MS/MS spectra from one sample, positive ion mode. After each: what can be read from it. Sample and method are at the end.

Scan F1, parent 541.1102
121.027 <3%>
153.018 <5%> (C7H5O4+)
231.067 <3%>
241.049 <5%> (C14H9O4+)
269.044 <4%>
283.062 <2%>
311.055 <4%>
359.091 <4%>
387.087 <100%> (C23H15O6+)
388.090 <21%>
389.102 <53%> (C23H17O6+)
390.106 <12%>
415.082 <75%> (C24H15O7+)
416.086 <15%>
434.063 <2%>
435.073 <2%>
541.114 <81%> (C30H21O10+ precursor)
Assignment: [M+H]+ of C30H20O10: Volkensiflavone, O=C1c2c(O)cc(O)cc2OC(c2ccc(O)cc2)C1c1c(O)cc(O)c2c(=O)cc(-c3ccc(O)cc3)oc12, or an isomer much like it. Estimated probability 0.97. Observed at 2.9 min.
Ranked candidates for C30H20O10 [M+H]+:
Volkensiflavone, O=C1c2c(O)cc(O)cc2OC(c2ccc(O)cc2)C1c1c(O)cc(O)c2c(=O)cc(-c3ccc(O)cc3)oc12 (0.27)
O=C1c2c(O)cc(O)cc2OC(c2ccc(O)cc2)C1c1c(-c2ccc(O)cc2)oc2cc(O)cc(O)c2c1=O (0.05)
something else (0.68)

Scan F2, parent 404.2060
137.060 <6%> (C8H9O2+)
165.053 <5%> (C9H9O3+)
171.081 <5%> (C12H11O+)
184.054 <8%>
197.058 <5%> (C13H9O2+)
198.067 <8%>
199.076 <16%> (C13H11O2+)
212.047 <5%>
214.061 <4%>
218.095 <7%> (C16H12N+)
219.107 <9%>
221.120 <5%>
225.056 <5%>
227.070 <40%> (C14H11O3+)
228.079 <9%>
239.071 <5%>
241.052 <5%>
242.057 <12%>
243.072 <6%>
255.065 <15%>
257.085 <13%>
269.083 <4%>
270.053 <4%>
283.095 <4%>
285.078 <51%>
286.086 <33%>
287.058 <5%>
287.093 <28%> (C16H15O5+)
299.089 <5%>
305.100 <5%> (C16H17O6+)
317.102 <16%> (C17H17O6+)
325.145 <13%> (C20H21O4+)
327.161 <6%> (C20H23O4+)
355.156 <18%> (C21H23O5+)
387.183 <100%> (C22H27O6+)
388.185 <23%>
Assignment: Ion formula C22H30NO6+; adduct and structure open. This ion alone may not settle the call. Estimated probability 0.90. Observed at 3.9 min.

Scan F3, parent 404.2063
156.056 <3%>
167.068 <4%> (C9H11O3+)
169.065 <4%>
171.081 <4%>
184.052 <5%>
197.058 <3%>
199.077 <12%> (C13H11O2+)
200.083 <3%>
212.045 <6%>
226.063 <6%>
227.072 <26%> (C14H11O3+)
228.077 <10%>
239.072 <3%>
242.059 <5%>
244.075 <3%>
245.081 <3%>
255.068 <16%>
257.082 <10%> (C15H13O4+)
258.080 <3%>
259.095 <13%> (C15H15O4+)
269.083 <5%>
270.054 <6%>
271.062 <6%>
285.078 <19%>
286.085 <19%>
287.092 <31%> (C16H15O5+)
297.148 <4%> (C19H21O3+)
299.094 <6%>
317.102 <15%> (C17H17O6+)
325.145 <26%> (C20H21O4+)
326.144 <3%>
355.157 <5%> (C21H23O5+)
357.173 <11%> (C21H25O5+)
372.159 <8%>
387.182 <100%> (C22H27O6+)
388.183 <18%>
Assignment: Ion formula C22H30NO6+; adduct and structure open. This ion alone may not settle the call. Estimated probability 0.93. Observed at 3.9 min.

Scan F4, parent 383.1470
165.062 <13%>
183.041 <9%>
192.091 <10%>
197.064 <11%>
212.050 <9%>
225.052 <9%>
226.062 <15%>
238.059 <10%>
241.049 <23%> (C14H9O4+)
255.067 <26%> (C15H11O4+)
256.073 <29%>
263.076 <14%>
263.114 <11%>
265.082 <11%>
269.048 <15%> (C15H9O5+)
280.114 <17%>
281.068 <9%>
283.066 <37%>
283.102 <17%>
284.070 <13%>
291.103 <22%> (C19H15O3+)
297.075 <14%> (C17H13O5+)
299.056 <11%> (C16H11O6+)
310.087 <10%>
310.124 <10%>
311.093 <9%> (C18H15O5+)
313.070 <13%> (C17H13O6+)
314.079 <90%>
315.082 <12%>
321.115 <30%> (C20H17O4+)
322.123 <14%>
323.095 <12%>
325.149 <9%>
353.139 <100%> (C21H21O5+)
354.140 <10%>
383.150 <25%> (C22H23O6+ precursor)
Assignment: Ion formula C22H23O6+; adduct and structure open. Estimated probability 1.00. Observed at 4.0 min.
Ranked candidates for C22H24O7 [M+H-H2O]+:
Gomisin R, COc1c2c(cc3c1-c1c(cc4c(c1OC)OCO4)C(O)C(C)C(C)C3)OCO2 (0.14)
something else (0.86)

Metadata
Mass spectrometer: Maxis II HD Bruker q-TOF
Sample metadata: run type: standard; material: 2-(5,6-dihydroxy-3-methoxycarbonylcyclohex-3-en-1-yl)oxypropanoic acid
Study: NIH NGC Natural Products 2406 Standards analyzed by untargeted LC-MS/MS in positive ionization mode - part 1
Tags: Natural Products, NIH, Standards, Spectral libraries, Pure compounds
